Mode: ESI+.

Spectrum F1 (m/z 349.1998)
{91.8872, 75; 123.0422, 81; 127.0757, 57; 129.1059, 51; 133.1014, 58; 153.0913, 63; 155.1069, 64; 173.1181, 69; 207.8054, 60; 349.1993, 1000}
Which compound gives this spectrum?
The ion is C18H30NaO5+. This ion alone may not settle the call. Estimated probability 0.97. Retention 236 s.
Peak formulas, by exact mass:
- m/z 123.0422 C5H8NaO2+
- m/z 127.0757 C7H11O2+
- m/z 133.1014 C10H13+
- m/z 153.0913 C9H13O2+
- m/z 155.1069 C9H15O2+
- m/z 173.1181 C9H17O3+
- m/z 349.1993 C18H30NaO5+ (precursor)

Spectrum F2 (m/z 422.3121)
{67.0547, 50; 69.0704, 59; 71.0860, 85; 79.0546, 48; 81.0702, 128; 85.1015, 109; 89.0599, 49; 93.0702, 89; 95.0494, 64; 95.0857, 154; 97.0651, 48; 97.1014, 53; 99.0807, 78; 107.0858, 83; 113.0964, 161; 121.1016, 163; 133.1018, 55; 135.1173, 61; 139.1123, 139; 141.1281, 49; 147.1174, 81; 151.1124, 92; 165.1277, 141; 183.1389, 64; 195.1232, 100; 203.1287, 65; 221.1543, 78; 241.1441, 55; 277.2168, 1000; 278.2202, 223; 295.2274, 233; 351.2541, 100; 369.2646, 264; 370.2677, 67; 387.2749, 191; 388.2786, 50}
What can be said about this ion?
Ion C21H44NO7+, likely [M+NH4]+ of C21H40O7; structure open. Class: Fatty Acyls. Estimated probability 0.96. Retention 230 s.
Peak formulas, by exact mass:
- m/z 67.0547 C5H7+
- m/z 69.0704 C5H9+
- m/z 71.0860 C5H11+
- m/z 79.0546 C6H7+
- m/z 81.0702 C6H9+
- m/z 85.1015 C6H13+
- m/z 89.0599 C4H9O2+
- m/z 93.0702 C7H9+
- m/z 95.0494 C6H7O+
- m/z 95.0857 C7H11+
- m/z 97.0651 C6H9O+
- m/z 97.1014 C7H13+
- m/z 99.0807 C6H11O+
- m/z 107.0858 C8H11+
- m/z 113.0964 C7H13O+
- m/z 121.1016 C9H13+
- m/z 133.1018 C10H13+
- m/z 135.1173 C10H15+
- m/z 139.1123 C9H15O+
- m/z 141.1281 C9H17O+
- m/z 147.1174 C11H15+
- m/z 151.1124 C10H15O+
- m/z 165.1277 C11H17O+
- m/z 183.1389 C11H19O2+
- m/z 195.1232 C8H19O5+
- m/z 203.1287 C10H19O4+
- m/z 221.1543 C14H21O2+
- m/z 277.2168 C18H29O2+
- m/z 295.2274 C18H31O3+
- m/z 351.2541 C21H35O4+
- m/z 369.2646 C21H37O5+
- m/z 387.2749 C21H39O6+

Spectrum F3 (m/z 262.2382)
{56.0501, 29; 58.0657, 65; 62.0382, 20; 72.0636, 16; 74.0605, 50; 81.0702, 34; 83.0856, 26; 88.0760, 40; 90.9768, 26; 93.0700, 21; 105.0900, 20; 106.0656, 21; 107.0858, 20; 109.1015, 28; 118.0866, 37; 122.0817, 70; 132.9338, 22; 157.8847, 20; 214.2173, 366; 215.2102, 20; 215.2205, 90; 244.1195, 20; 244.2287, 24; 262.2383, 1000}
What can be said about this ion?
The ion is C14H32NO3+. Estimated probability 0.98. Retention 231 s.
Peak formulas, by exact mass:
- m/z 56.0501 C3H6N+
- m/z 58.0657 C3H8N+
- m/z 74.0605 C3H8NO+
- m/z 81.0702 C6H9+
- m/z 83.0856 C6H11+
- m/z 88.0760 C4H10NO+
- m/z 93.0700 C7H9+
- m/z 107.0858 C8H11+
- m/z 109.1015 C8H13+
- m/z 118.0866 C5H12NO2+
- m/z 122.0817 C4H12NO3+
- m/z 214.2173 C13H28NO+
- m/z 244.2287 C14H30NO2+
- m/z 262.2383 C14H32NO3+ (precursor)

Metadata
MS platform: Q Exactive
Study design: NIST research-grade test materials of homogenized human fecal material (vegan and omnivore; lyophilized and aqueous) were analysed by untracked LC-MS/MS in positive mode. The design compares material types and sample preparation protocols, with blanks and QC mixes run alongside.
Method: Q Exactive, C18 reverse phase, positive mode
Run type: blank
Data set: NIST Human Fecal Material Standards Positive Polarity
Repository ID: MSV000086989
